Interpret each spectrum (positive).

{"spectrum_id": 1, "charge_state": "1+", "energy": 27.5, "prec_mz": 413.3049, "x": [67.0549, 69.0707, 71.0499, 79.0549, 81.0706, 91.0548, 93.0705, 95.0861, 105.0703, 107.0859, 109.1016, 119.0858, 121.1015, 131.0856, 133.1013, 135.1168, 143.0857, 145.1012, 147.1169, 149.1327, 157.1012, 159.1169, 161.1326, 171.1172, 173.1323, 329.2482, 395.2947, 413.3051], "relInt": [38.6, 25.8, 27.9, 32.7, 69.0, 48.2, 70.7, 70.2, 80.9, 76.0, 76.0, 82.1, 64.6, 36.6, 59.9, 32.3, 25.3, 60.2, 46.9, 25.0, 35.3, 52.3, 26.5, 22.4, 32.5, 36.7, 68.5, 100.0], "label": ["C5H7+", "C5H9+", "C4H7O+", "C6H7+", "C6H9+", "C7H7+", "C7H9+", "C7H11+", "C8H9+", "C8H11+", "C8H13+", "C9H11+", "C9H13+", "C10H11+", "C10H13+", "C10H15+", "C11H11+", "C11H13+", "C11H15+", "C11H17+", "C12H13+", "C12H15+", "C12H17+", "C13H15+", "C13H17+", "C22H33O2+ (C5H8O lost)", "C27H39O2+ (H2O lost)", "C27H41O3+ precursor"]}
Interpretation: Composition C27H41O3+; not identified further.

{"spectrum_id": 2, "charge_state": "1+", "energy": 27.5, "prec_mz": 417.2638, "x": [67.0551, 71.0499, 79.0550, 81.0706, 91.0548, 93.0706, 95.0861, 105.0704, 107.0861, 109.1017, 117.0701, 119.0859, 121.1015, 131.0856, 133.1014, 135.1172, 145.1012, 147.1170, 149.1327, 157.1014, 159.1170, 161.1327, 173.1326, 189.0548, 353.2468, 381.2420, 399.2525, 417.2592], "relInt": [31.1, 32.9, 35.6, 71.8, 48.1, 67.5, 64.2, 100.0, 74.9, 55.8, 27.3, 79.5, 59.7, 60.4, 70.3, 35.4, 87.6, 63.6, 28.3, 42.3, 76.7, 33.1, 40.5, 69.6, 31.8, 30.4, 56.4, 40.9], "label": ["C5H7+", "", "C6H7+", "C6H9+", "C7H7+", "C7H9+", "C7H11+", "C8H9+", "C8H11+", "C8H13+", "C9H9+", "C9H11+", "C9H13+", "C10H11+", "C10H13+", "C10H15+", "C11H13+", "C11H15+", "C11H17+", "C12H13+", "C12H15+", "C12H17+", "C13H17+", "", "", "", "", ""]}
Interpretation: Level 3: related to the [M+H]+ ion of Bufalin, CC12CCC(O)CC1CCC1C2CCC2(C)C(c3ccc(=O)oc3)CCC12O, with +CH2O (+30.0106 Da). Formula C25H36O5, [M+H]+. The formula is firmer than the structure.

{"spectrum_id": 3, "charge_state": "1+", "energy": 27.5, "prec_mz": 421.2586, "x": [55.0551, 67.0551, 79.0549, 81.0342, 81.0706, 83.0499, 83.0861, 91.0549, 93.0705, 95.0497, 95.0861, 97.1018, 105.0704, 107.0496, 107.0858, 109.1016, 117.0702, 119.0858, 121.0652, 129.0701, 131.0857, 133.1013, 145.1014, 193.1227, 311.2014, 329.2112, 403.2483, 421.2598], "relInt": [30.8, 100.0, 49.9, 35.9, 47.6, 17.2, 20.2, 67.8, 50.4, 82.5, 43.7, 17.0, 38.1, 31.0, 21.0, 50.5, 21.5, 35.4, 27.1, 17.8, 27.1, 28.5, 24.6, 22.1, 19.8, 96.6, 83.5, 97.4], "label": ["C4H7+", "C5H7+", "C6H7+", "C5H5O+", "C6H9+", "C5H7O+", "C6H11+", "C7H7+", "C7H9+", "C6H7O+", "C7H11+", "C7H13+", "C8H9+", "C7H7O+", "C8H11+", "C8H13+", "C9H9+", "C9H11+", "C8H9O+", "C10H9+", "C10H11+", "C10H13+", "C11H13+", "C12H17O2+", "C21H27O2+ (C3H10O4 lost)", "C21H29O3+ (C3H8O3 lost)", "C24H35O5+ (H2O lost)", "C24H37O6+ precursor"]}
Interpretation: Composition C24H37O6+; not identified further.

{"spectrum_id": 4, "charge_state": "1+", "energy": 27.5, "prec_mz": 421.2948, "x": [55.0551, 57.0344, 57.0708, 67.0551, 69.0706, 79.0551, 81.0706, 85.0654, 91.0547, 93.0705, 95.0861, 105.0705, 107.0861, 109.0651, 109.1015, 119.0859, 121.1017, 123.0807, 133.1013, 135.0805, 137.0598, 165.1273, 207.1380, 319.2635, 347.2581, 365.2690, 393.2998, 421.2962], "relInt": [7.6, 8.8, 33.6, 15.3, 10.3, 10.1, 21.8, 17.6, 8.1, 14.0, 17.3, 7.9, 13.0, 15.0, 9.1, 9.0, 8.8, 8.9, 6.7, 10.7, 22.9, 6.3, 8.0, 11.3, 100.0, 19.5, 14.0, 83.6], "label": ["C4H7+", "C3H5O+", "C4H9+", "C5H7+", "C5H9+", "C6H7+", "C6H9+", "C5H9O+", "C7H7+", "C7H9+", "C7H11+", "C8H9+", "C8H11+", "C7H9O+", "C8H13+", "C9H11+", "C9H13+", "C8H11O+", "C10H13+", "C9H11O+", "C8H9O2+", "C11H17O+", "C13H19O2+", "C21H35O2+ (C4H6O3 lost)", "C22H35O3+ (C3H6O2 lost)", "C22H37O4+ (C3H4O lost)", "C24H41O4+ (CO lost)", "C25H41O5+ precursor"]}
Interpretation: Composition C25H41O5+; not identified further.

{"spectrum_id": 5, "charge_state": "1+", "energy": 27.5, "prec_mz": 421.1494, "x": [69.0344, 83.0497, 97.0655, 123.0444, 153.0700, 155.0856, 160.0524, 161.0597, 163.0391, 173.0231, 173.0598, 174.0312, 181.0493, 183.0804, 186.0680, 187.0388, 187.0751, 191.0334, 201.0911, 211.0756, 215.0703, 229.0860, 247.0959, 259.0968, 267.0902, 285.1010, 341.1281, 359.1373], "relInt": [3.8, 4.6, 12.4, 4.4, 3.6, 18.6, 4.3, 4.9, 8.9, 4.3, 16.0, 6.3, 6.0, 16.1, 4.1, 3.7, 5.8, 4.6, 30.2, 6.2, 8.6, 100.0, 4.5, 14.8, 5.7, 5.6, 3.3, 4.1], "label": ["", "C5H7O+", "C6H9O+", "C7H7O2+", "", "C12H11+", "", "C10H9O2+", "C9H7O3+", "", "C11H9O2+", "", "C9H9O4+", "C13H11O+", "", "", "C12H11O2+", "C10H7O4+", "C13H13O2+", "C14H11O2+", "C13H11O3+", "C14H13O3+ (C7H12O6 lost)", "", "C15H15O4+ (C6H10O5 lost)", "", "", "", ""]}
Interpretation: Likely formula C21H24O9 ([M+H]+, ion C21H25O9+).

{"spectrum_id": 6, "charge_state": "1+", "energy": 27.5, "prec_mz": 422.1659, "x": [67.0552, 69.0343, 81.0341, 85.0291, 91.0549, 95.0496, 97.0289, 109.0650, 111.0442, 119.0495, 121.0290, 123.0443, 125.0236, 137.0596, 139.0390, 147.0441, 149.0237, 153.0546, 165.0548, 167.0338, 175.0391, 179.0703, 181.0495, 193.0498, 207.0651, 211.0603, 225.0757, 243.0865], "relInt": [14.7, 20.4, 6.7, 33.3, 46.3, 34.8, 29.5, 10.0, 7.0, 57.5, 16.3, 80.8, 7.4, 13.0, 23.1, 84.5, 18.6, 7.7, 17.8, 9.2, 72.1, 7.1, 69.3, 83.1, 27.9, 21.9, 78.0, 100.0], "label": ["C5H7+", "C4H5O+", "C5H5O+", "C4H5O2+", "C7H7+", "C6H7O+", "C5H5O2+", "C7H9O+", "C6H7O2+", "C8H7O+", "C7H5O2+", "C7H7O2+", "C6H5O3+", "C8H9O2+", "C7H7O3+", "C9H7O2+", "C8H5O3+", "C8H9O3+", "C9H9O3+", "C8H7O4+", "C10H7O3+", "C10H11O3+", "C9H9O4+", "C10H9O4+", "C11H11O4+", "C10H11O5+", "C11H13O5+ (C6H15NO6 lost)", "C11H15O6+ (C6H13NO5 lost)"]}
Interpretation: Likely formula C17H24O11 ([M+NH4]+, ion C17H28NO11+).
Possible structures for C17H24O11 [M+NH4]+ (probability): Feretoside, COC(=O)C1=COC(OC2OC(CO)C(O)C(O)C2O)C2C(CO)=CC(O)C12: 0.07 | COC(=O)C1=COC(OC2OC(CO)C(O)C(O)C2O)C2C1(O)CC1OC12C: 0.05 | gardenoside, COC(=O)C1=COC(OC2OC(CO)C(O)C(O)C2O)C2C1C=CC2(O)CO: 0.03 | something else: 0.85

{"spectrum_id": 7, "charge_state": "1+", "energy": 27.5, "prec_mz": 414.1972, "x": [57.0344, 61.0293, 69.0344, 70.0659, 71.0135, 73.0292, 81.0343, 85.0291, 87.0446, 97.0290, 98.9758, 109.0286, 115.0394, 127.0392, 133.0498, 144.0657, 145.0498, 147.0440, 150.0762, 162.0762, 163.0392, 163.0604, 180.0869, 223.0604, 241.0710, 247.1177, 259.0813, 294.1185], "relInt": [48.1, 19.0, 45.7, 6.7, 4.3, 100.0, 7.2, 87.3, 6.1, 71.3, 5.5, 4.8, 65.7, 27.0, 21.8, 8.3, 37.3, 6.1, 5.3, 5.4, 4.5, 14.8, 9.7, 5.3, 7.3, 5.2, 6.2, 4.5], "label": ["C3H5O+", "C2H5O2+", "C4H5O+", "", "C3H3O2+", "C3H5O2+", "C5H5O+", "C4H5O2+", "C4H7O2+", "C5H5O2+", "", "C6H5O2+", "C5H7O3+", "C6H7O3+", "C5H9O4+", "", "C6H9O4+", "C9H7O2+", "C5H12NO4+", "C6H12NO4+", "C9H7O3+", "C6H11O5+", "C6H14NO5+", "C11H11O5+ (C5H21NO6 lost)", "", "C11H19O6+ (C5H13NO5 lost)", "", "C11H20NO8+ (C5H12O3 lost)"]}
Interpretation: Likely formula C16H28O11 ([M+NH4]+, ion C16H32NO11+). Class: Fatty Acyls.
Possible structures for C16H28O11 [M+NH4]+ (probability): CC(C)CC(=O)OC1OC(COC2OCC(O)C(O)C2O)C(O)C(O)C1O (in silico): 0.13 | CCC(C)C(=O)OC1OC(COC2OCC(O)C(O)C2O)C(O)C(O)C1O: 0.06 | something else: 0.81

{"spectrum_id": 8, "charge_state": "1+", "energy": 27.5, "prec_mz": 422.1655, "x": [65.0392, 67.0550, 69.0341, 79.0548, 81.0706, 85.0290, 91.0549, 95.0496, 97.0290, 99.0082, 107.0500, 119.0495, 123.0444, 129.0336, 131.0341, 133.0657, 145.0290, 147.0442, 149.0597, 161.0596, 165.0552, 171.7924, 175.0391, 179.0701, 189.0548, 193.0499, 207.0653, 225.0759], "relInt": [3.1, 9.7, 2.6, 5.4, 2.9, 9.5, 50.3, 14.4, 3.3, 3.3, 3.5, 78.6, 17.4, 5.5, 3.6, 4.9, 3.3, 100.0, 3.9, 7.0, 8.4, 2.6, 65.8, 10.4, 49.3, 23.4, 77.6, 83.3], "label": ["C5H5+", "C5H7+", "C4H5O+", "C6H7+", "C6H9+", "C4H5O2+", "C7H7+", "C6H7O+", "C5H5O2+", "C4H3O3+", "C7H7O+", "C8H7O+", "C7H7O2+", "C9H5O+", "C5H7O4+", "C9H9O+", "C9H5O2+", "C9H7O2+", "", "C10H9O2+", "C9H9O3+", "", "C10H7O3+", "C10H11O3+", "C11H9O3+", "C10H9O4+", "C11H11O4+", "C11H13O5+ (C6H15NO6 lost)"]}
Interpretation: C17H24O11, seen as [M+NH4]+. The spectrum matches gardenoside, O=C(OC)C1=COC(OC2OC(CO)C(O)C(O)C2O)C2C1C=CC2(O)CO (MSI level 2). Alternative with the same formula: Feretoside (COC(=O)C1=COC(OC2OC(CO)C(O)C(O)C2O)C2C(CO)=CC(O)C12).

{"spectrum_id": 9, "charge_state": "1+", "energy": 27.5, "prec_mz": 419.0973, "x": [57.0344, 73.0292, 121.0287, 153.0183, 287.0550], "relInt": [5.3, 12.6, 2.5, 4.2, 100.0], "label": ["C3H5O+", "C3H5O2+", "", "", "C15H11O6+ (C5H8O4 lost)"]}
Interpretation: Neutral formula C20H18O10 ([M+H]+); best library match Kaempferol-3-O-arabinoside, SMILES O=c1c(OC2OCC(O)C(O)C2O)c(-c2ccc(O)cc2)oc2cc(O)cc(O)c12. Regioisomers cannot be ruled out by MS2.

{"spectrum_id": 10, "charge_state": "1+", "energy": 27.5, "prec_mz": 415.2843, "x": [57.0344, 67.0551, 79.0550, 81.0706, 91.0549, 93.0705, 95.0860, 105.0703, 107.0859, 109.1017, 117.0550, 119.0859, 121.1015, 131.0858, 133.1013, 135.1169, 145.1012, 147.1169, 149.1328, 157.1012, 159.1169, 161.1326, 173.1328, 177.1274, 281.2479, 379.2628, 397.2732, 415.2830], "relInt": [54.9, 25.1, 22.5, 42.3, 24.8, 43.2, 43.6, 57.3, 41.9, 26.9, 100.0, 67.6, 26.1, 32.2, 41.5, 28.9, 52.3, 38.9, 22.8, 23.3, 72.9, 20.4, 28.4, 34.1, 44.7, 24.4, 35.0, 21.0], "label": ["", "C5H7+", "C6H7+", "C6H9+", "C7H7+", "C7H9+", "C7H11+", "C8H9+", "C8H11+", "C8H13+", "", "C9H11+", "C9H13+", "C10H11+", "C10H13+", "C10H15+", "C11H13+", "C11H15+", "C11H17+", "C12H13+", "C12H15+", "C12H17+", "C13H17+", "C12H17O+", "", "C26H35O2+ (2 H2O lost)", "", "C26H39O4+ precursor"]}
Interpretation: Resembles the [M+H-H2O]+ spectrum of 9-acetyl-17-hydroxy-10,14-dimethyl-20-oxahexacyclo[11.9.0.0<2,10>.0<4,9>.0<14, 19>.0<19,21>]docosane (CC(=O)C12CCCCC1CC1C3CC4OC45CC(O)CCC5(C)C3CCC12C, m/z 369.2788); the precursor differs by +CH2O2. Ion formula C26H39O4+. Treat the relationship as a lead only.

{"spectrum_id": 11, "charge_state": "1+", "energy": 27.5, "prec_mz": 422.1656, "x": [58.0246, 67.0552, 69.0343, 79.0552, 81.0709, 85.0290, 91.0549, 95.0497, 99.0086, 105.0340, 119.0495, 123.0441, 129.0338, 131.0345, 133.0650, 137.0605, 145.0281, 145.0492, 147.0442, 161.0598, 165.0551, 175.0391, 179.0706, 189.0548, 193.0495, 207.0654, 225.0758], "relInt": [2.3, 10.0, 3.3, 5.0, 2.5, 8.5, 43.7, 15.0, 2.2, 2.8, 69.5, 12.6, 5.1, 5.0, 2.3, 2.9, 2.7, 2.6, 100.0, 6.1, 10.5, 62.4, 6.0, 46.0, 27.0, 74.2, 71.8], "label": ["", "C5H7+", "C4H5O+", "C6H7+", "C6H9+", "C4H5O2+", "C7H7+", "C6H7O+", "C4H3O3+", "", "C8H7O+", "C7H7O2+", "C9H5O+", "C5H7O4+", "C9H9O+", "C8H9O2+", "C9H5O2+", "C6H9O4+", "C9H7O2+", "C10H9O2+", "C9H9O3+", "C10H7O3+", "C10H11O3+", "C11H9O3+", "C10H9O4+", "C11H11O4+", "C11H13O5+ (C6H15NO6 lost)"]}
Interpretation: gardenoside, C17H24O11, [M+NH4]+, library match (level 2). SMILES COC(=O)C1=COC(OC2OC(CO)C(O)C(O)C2O)C2C1C=CC2(O)CO Ambiguous: Feretoside (COC(=O)C1=COC(OC2OC(CO)C(O)C(O)C2O)C2C(CO)=CC(O)C12) fits too.

{"spectrum_id": 12, "charge_state": "1+", "energy": 27.5, "prec_mz": 417.1542, "x": [65.0393, 67.0552, 78.0471, 79.0550, 85.0292, 91.0550, 103.0547, 107.0497, 115.0546, 117.0702, 123.0442, 124.0523, 131.0494, 145.0650, 148.0518, 155.0603, 163.0755, 167.0704, 173.0598, 181.0496, 191.0704, 205.0862, 233.0811, 235.0959, 387.1437, 399.1020, 417.1564], "relInt": [2.1, 2.1, 2.3, 3.7, 2.1, 2.6, 6.3, 4.5, 3.9, 4.8, 5.8, 2.5, 4.7, 8.5, 2.4, 3.1, 5.6, 100.0, 13.8, 42.3, 15.9, 3.5, 6.7, 3.7, 15.0, 2.5, 37.8], "label": ["", "", "", "", "", "", "C8H7+", "C7H7O+", "", "C9H9+", "C7H7O2+", "", "C9H7O+", "C10H9O+", "", "", "C10H11O2+", "C9H11O3+", "C11H9O2+", "C9H9O4+", "C11H11O3+", "", "C13H13O4+ (C9H12O4 lost)", "", "C21H23O7+ (CH2O lost)", "", "C22H25O8+ precursor"]}
Interpretation: Composition C22H25O8+; not identified further.
Possible structures for C22H26O9 [M+H-H2O]+ (probability): Ciwujiatone, COc1cc(C(=O)C2COC(c3cc(OC)c(O)c(OC)c3)C2CO)cc(OC)c1O: 0.34 | something else: 0.66

{"spectrum_id": 13, "charge_state": "1+", "energy": 27.5, "prec_mz": 413.2148, "x": [93.0708, 99.0810, 107.0861, 109.0288, 109.1018, 133.1015, 136.0757, 164.0712, 203.0527, 214.0624, 233.1522, 251.1660, 353.1033, 413.2150], "relInt": [0.5, 2.0, 0.6, 1.3, 0.7, 0.6, 1.2, 1.4, 24.2, 2.5, 1.7, 0.6, 1.3, 100.0], "label": ["", "C6H11O+", "", "C6H5O2+", "", "", "", "", "C6H12NaO6+", "", "C13H22NaO2+ (C6H12O6 lost)", "", "", "C19H34NaO8+ precursor"]}
Interpretation: Likely formula C19H34O8 ([M+Na]+, ion C19H34NaO8+).

{"spectrum_id": 14, "charge_state": "1+", "energy": 27.5, "prec_mz": 419.1703, "x": [70.0658, 72.0814, 79.0547, 85.0290, 86.0969, 91.0548, 97.0289, 105.0701, 107.0497, 123.0439, 131.0855, 145.0648, 159.0806, 167.0706, 173.0596, 181.0494, 187.0755, 205.0860, 208.0527, 217.0861, 247.0966, 249.1124, 269.0807, 315.0861, 330.1096, 351.1234, 383.1493, 401.1579], "relInt": [8.6, 8.4, 10.1, 7.3, 13.4, 15.7, 9.3, 11.8, 23.6, 8.9, 7.2, 10.3, 14.4, 69.5, 13.1, 9.2, 12.2, 19.1, 15.2, 24.9, 19.2, 19.9, 13.3, 64.3, 100.0, 16.1, 28.8, 13.1], "label": ["", "", "C6H7+", "C4H5O2+", "", "C7H7+", "C5H5O2+", "C8H9+", "C7H7O+", "C7H7O2+", "C10H11+", "C10H9O+", "C11H11O+", "C9H11O3+", "C11H9O2+", "C9H9O4+", "C12H11O2+", "C12H13O3+", "C14H8O2+•", "C13H13O3+", "C14H15O4+ (C8H12O4 lost)", "C14H17O4+ (C8H10O4 lost)", "C16H13O4+ (C6H14O4 lost)", "C17H15O6+ (C5H12O2 lost)", "C18H18O6+•", "C21H19O5+ (CH8O3 lost)", "C22H23O6+ (2 H2O lost)", ""]}
Interpretation: C22H27O8+ fits the precursor and fragments; [M+H]+ of C22H26O8. Structure not assigned.

{"spectrum_id": 15, "charge_state": "1+", "energy": 27.5, "prec_mz": 415.2841, "x": [67.0549, 79.0549, 81.0705, 91.0547, 93.0704, 95.0860, 105.0703, 107.0860, 109.0651, 109.1014, 117.0703, 119.0857, 121.1015, 131.0856, 133.1012, 135.1170, 145.1012, 147.1170, 149.1325, 157.1014, 159.1169, 161.1326, 173.1324, 177.1275, 191.1429, 379.2643, 397.2738, 415.2829], "relInt": [22.3, 27.9, 45.5, 36.5, 58.0, 33.1, 67.6, 53.8, 30.2, 22.0, 24.6, 43.6, 31.0, 49.5, 53.5, 35.3, 76.3, 60.0, 29.0, 29.1, 100.0, 21.1, 37.4, 61.9, 30.8, 29.5, 62.8, 22.5], "label": ["C5H7+", "C6H7+", "C6H9+", "C7H7+", "C7H9+", "C7H11+", "C8H9+", "C8H11+", "", "C8H13+", "C9H9+", "C9H11+", "C9H13+", "C10H11+", "C10H13+", "C10H15+", "C11H13+", "C11H15+", "C11H17+", "C12H13+", "C12H15+", "C12H17+", "C13H17+", "C12H17O+", "C13H19O+", "C26H35O2+ (2 H2O lost)", "C26H37O3+ (H2O lost)", "C26H39O4+ precursor"]}
Interpretation: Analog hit: 9-acetyl-17-hydroxy-10,14-dimethyl-20-oxahexacyclo[11.9.0.0<2,10>.0<4,9>.0<14, 19>.0<19,21>]docosane | CC(=O)C12CCCCC1CC1C3CC4OC45CC(O)CCC5(C)C3CCC12C | [M+H-H2O]+ | delta +46.0055 | +CH2O2. That gives C26H39O4+. The link is tentative.

{"spectrum_id": 16, "charge_state": "1+", "energy": 27.5, "prec_mz": 423.1798, "x": [55.0186, 61.0115, 69.0342, 70.0658, 72.0452, 78.0379, 79.0551, 85.0291, 88.0222, 91.0548, 97.0288, 99.0446, 99.0558, 102.0377, 103.0394, 109.0286, 126.0552, 127.0390, 131.0639, 132.0479, 142.0865, 147.0437, 149.0744, 180.0656, 231.1162, 261.1261, 293.1165, 405.1695], "relInt": [3.8, 8.7, 5.0, 3.8, 9.7, 13.4, 4.5, 13.3, 4.6, 9.5, 3.8, 5.0, 4.3, 22.9, 13.8, 5.8, 16.9, 7.6, 15.6, 12.4, 5.8, 4.1, 49.5, 11.4, 3.8, 4.1, 100.0, 32.3], "label": ["", "C2H5S+", "C4H5O+", "", "C3H6NO+", "C2H8NS+", "C6H7+", "C4H5O2+", "C3H6NS+", "C7H7+", "", "C5H7O2+", "C4H7N2O+", "C4H8NS+", "C4H7O3+", "C6H5O2+", "C6H8NO2+", "C6H7O3+", "C5H11N2S+", "C5H10NOS+", "C7H12NO2+", "C9H7O2+", "C5H13N2OS+", "C9H10NO3+", "", "", "C11H21N2O5S+ (C6H10O3 lost)", "C17H29N2O7S+ (H2O lost)"]}
Interpretation: Likely formula C17H30N2O8S ([M+H]+, ion C17H31N2O8S+).
Possible structures for C17H30N2O8S [M+H]+ (probability): CC(C)(CO)C(O)C(=O)NCCC(=O)NCCSC(=O)CC(O)CCC(=O)O: 0.11 | CC(O)(CC(=O)O)CC(=O)SCCNC(=O)CCNC(=O)C(O)C(C)(C)CO (in silico): 0.05 | something else: 0.84

{"spectrum_id": 17, "charge_state": "1+", "energy": 27.5, "prec_mz": 419.1524, "x": [56.9656, 57.0343, 69.0343, 71.0497, 72.0815, 73.0291, 83.0497, 85.0291, 86.0971, 91.0548, 97.0292, 98.9759, 110.9759, 116.9863, 147.0446, 158.9966, 177.0069, 219.0181, 229.0699, 287.0551, 287.0803, 305.0923, 317.0504, 317.0851, 326.0656, 361.0223, 379.0363, 419.1534], "relInt": [1.3, 1.4, 2.1, 1.2, 1.4, 2.1, 1.3, 3.5, 2.0, 1.5, 1.4, 5.0, 1.7, 1.2, 1.7, 2.7, 1.4, 2.2, 1.1, 2.1, 1.5, 2.8, 1.4, 26.1, 3.5, 2.9, 1.3, 100.0], "label": ["", "C3H5O+", "C4H5O+", "C4H7O+", "", "C3H5O2+", "C5H7O+", "C4H5O2+", "", "C7H7+", "C5H5O2+", "", "", "", "C9H7O2+", "", "", "", "", "", "", "", "", "C11H18NaO9+ (C5H10O2 lost)", "", "", "", "C16H28NaO11+ precursor"]}
Interpretation: Likely formula C16H28O11 ([M+Na]+, ion C16H28NaO11+).
Possible structures for C16H28O11 [M+Na]+ (probability): CCC(C)C(=O)OC1OC(COC2OCC(O)C(O)C2O)C(O)C(O)C1O: 0.14 | CC(C)CC(=O)OC1OC(COC2OCC(O)C(O)C2O)C(O)C(O)C1O (in silico): 0.09 | 1-(3-Methylbutanoyl)-6-apiosylglucose, CC(C)CC(=O)OC1OC(COC2OCC(O)(CO)C2O)C(O)C(O)C1O: 0.04 | something else: 0.73

{"spectrum_id": 18, "charge_state": "1+", "energy": 27.5, "prec_mz": 417.1546, "x": [67.0550, 79.0549, 85.0292, 91.0549, 93.0704, 97.0290, 103.0547, 107.0497, 115.0545, 117.0704, 123.0444, 124.0521, 131.0494, 135.1171, 145.0650, 148.0524, 155.0602, 163.0754, 167.0704, 173.0600, 181.0496, 191.0703, 205.0862, 233.0807, 235.0970, 255.1593, 387.1437, 417.1557], "relInt": [3.0, 5.2, 3.8, 3.2, 3.1, 3.1, 8.0, 4.4, 3.7, 4.9, 6.4, 2.8, 6.7, 4.0, 8.6, 4.2, 3.4, 7.4, 100.0, 14.6, 47.3, 24.7, 3.4, 9.0, 3.3, 4.9, 15.9, 40.1], "label": ["", "C6H7+", "", "", "", "", "C8H7+", "C7H7O+", "", "C9H9+", "C7H7O2+", "", "C9H7O+", "C10H15+", "C10H9O+", "", "", "C10H11O2+", "C9H11O3+", "C11H9O2+", "C9H9O4+", "C11H11O3+", "", "C13H13O4+ (C9H12O4 lost)", "", "", "C21H23O7+ (CH2O lost)", "C22H25O8+ precursor"]}
Interpretation: Composition C22H25O8+; not identified further.

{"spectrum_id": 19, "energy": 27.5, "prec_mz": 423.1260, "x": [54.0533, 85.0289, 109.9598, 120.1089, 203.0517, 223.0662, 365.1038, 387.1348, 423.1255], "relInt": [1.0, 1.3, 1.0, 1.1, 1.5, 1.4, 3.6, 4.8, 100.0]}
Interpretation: Unassigned.

{"spectrum_id": 20, "charge_state": "1+", "energy": 27.5, "prec_mz": 421.3161, "x": [55.0551, 57.0344, 57.0708, 61.0293, 67.0552, 69.0343, 69.0708, 71.0499, 71.0864, 79.0549, 81.0343, 81.0706, 83.0499, 83.0863, 85.0291, 85.1019, 87.0445, 95.0862, 99.0445, 109.1014, 111.0446, 129.0549, 147.0652, 165.0762, 239.2373, 329.2114, 385.2953, 403.2476], "relInt": [12.8, 9.3, 22.1, 6.1, 11.1, 100.0, 6.7, 5.1, 17.6, 5.3, 8.9, 12.8, 26.4, 7.0, 18.3, 8.6, 7.2, 17.8, 20.5, 7.6, 19.2, 53.2, 22.8, 15.2, 7.6, 9.9, 29.7, 7.1], "label": ["C4H7+", "C3H5O+", "C4H9+", "C2H5O2+", "C5H7+", "C4H5O+", "C5H9+", "C4H7O+", "C5H11+", "C6H7+", "C5H5O+", "C6H9+", "C5H7O+", "C6H11+", "C4H5O2+", "C6H13+", "C4H7O2+", "C7H11+", "C5H7O2+", "C8H13+", "C6H7O2+", "C6H9O3+", "C6H11O4+", "C6H13O5+", "C16H31O+ (C6H14O6 lost)", "", "C22H41O5+ (2 H2O lost)", ""]}
Interpretation: Likely formula C22H44O7 ([M+H]+, ion C22H45O7+). Class: Fatty Acyls.
Possible structures for C22H44O7 [M+H]+ (probability): 2,3,4,5,6-pentahydroxyhexyl hexadecanoate, CCCCCCCCCCCCCCCC(=O)OCC(O)C(O)C(O)C(O)CO: 0.19 | CCCCCCCCCCCCCCCC(=O)OC(C(O)CO)C(O)C(O)CO: 0.11 | something else: 0.70

{"spectrum_id": 21, "charge_state": "1+", "energy": 27.5, "prec_mz": 423.2893, "x": [67.0551, 79.0549, 81.0706, 91.0548, 93.0705, 95.0861, 105.0704, 107.0860, 119.0859, 121.1015, 131.0857, 133.1014, 143.0857, 145.1012, 157.1013, 159.1171, 161.1327, 169.1013, 171.1170, 173.1325, 183.1171, 185.1327, 197.1327, 201.1276, 203.1432, 211.1483, 405.2789, 423.2886], "relInt": [32.7, 26.7, 43.7, 35.0, 52.4, 36.8, 54.5, 50.5, 63.6, 44.6, 39.2, 38.2, 40.0, 53.1, 57.1, 39.2, 29.9, 40.1, 36.2, 26.8, 59.7, 100.0, 29.7, 39.4, 91.7, 28.2, 54.5, 75.5], "label": ["C5H7+", "C6H7+", "C6H9+", "C7H7+", "C7H9+", "C7H11+", "C8H9+", "C8H11+", "C9H11+", "C9H13+", "C10H11+", "C10H13+", "C11H11+", "C11H13+", "C12H13+", "C12H15+", "C12H17+", "C13H13+", "C13H15+", "C13H17+", "C14H15+", "C14H17+", "C15H17+", "C14H17O+", "C14H19O+", "C16H19+", "C28H37O2+ (H2O lost)", "C28H39O3+ precursor"]}
Interpretation: Composition C28H39O3+; not identified further.
Possible structures (probability): D9,11-Nimolinone, C=CC1CC(C2CCC3(C)C4=CCC5C(C)(C)C(=O)CCC5(C)C4=CCC23C)C(=O)O1 as [M+H]+: 0.07 | chaxalactin A, (rel)-, CCC=CC1CC=CC=CC(O)CC(O)C(C)C=CCC(C)C=CC=C(C)C=CC(=O)O1 as [M+H-H2O]+: 0.05 | C=C(C)C1CC(O)C2=CCC34C(=O)OC21C3CCC1C2(C)C=CC(C)(C)C2CCC14C as [M+H]+: 0.03 | something else: 0.85

{"spectrum_id": 22, "charge_state": "1+", "energy": 27.5, "prec_mz": 413.3053, "x": [67.0551, 69.0707, 71.0499, 79.0549, 81.0706, 83.0499, 91.0549, 93.0704, 95.0862, 105.0703, 107.0860, 109.1015, 119.0858, 121.1013, 131.0857, 133.1013, 135.1168, 145.1014, 147.1169, 149.1327, 157.1010, 159.1169, 161.1326, 173.1328, 175.1480, 185.1329, 395.2952, 413.3070], "relInt": [37.4, 26.3, 28.6, 28.3, 65.8, 30.2, 38.1, 71.9, 55.3, 82.3, 74.3, 42.2, 78.5, 67.0, 39.9, 59.1, 41.0, 58.5, 52.2, 35.8, 34.1, 55.9, 49.0, 27.5, 29.0, 24.0, 64.6, 100.0], "label": ["C5H7+", "C5H9+", "", "C6H7+", "C6H9+", "C5H7O+", "C7H7+", "C7H9+", "C7H11+", "C8H9+", "C8H11+", "C8H13+", "C9H11+", "C9H13+", "C10H11+", "C10H13+", "C10H15+", "C11H13+", "C11H15+", "C11H17+", "C12H13+", "C12H15+", "C12H17+", "C13H17+", "C13H19+", "", "C27H39O2+ (H2O lost)", "C27H41O3+ precursor"]}
Interpretation: Level 3: related to the [M+H]+ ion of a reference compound, CC1(C(=O)O)CCC2(C)CCC3(C)C(=C2C1)CC(=O)C1C2(C)CCC(=O)C(C)(C)C2CCC13C, with -C3H4O (-56.0262 Da). Ion C27H41O3+, neutral C27H40O3. The scaffold is a hypothesis.

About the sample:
Source given for the study: Gardenia jasminoides
Instrument: Q Exactive
Study: Reference metabolome of Gardenia jasminoides, several tissues, redundant spectra removed
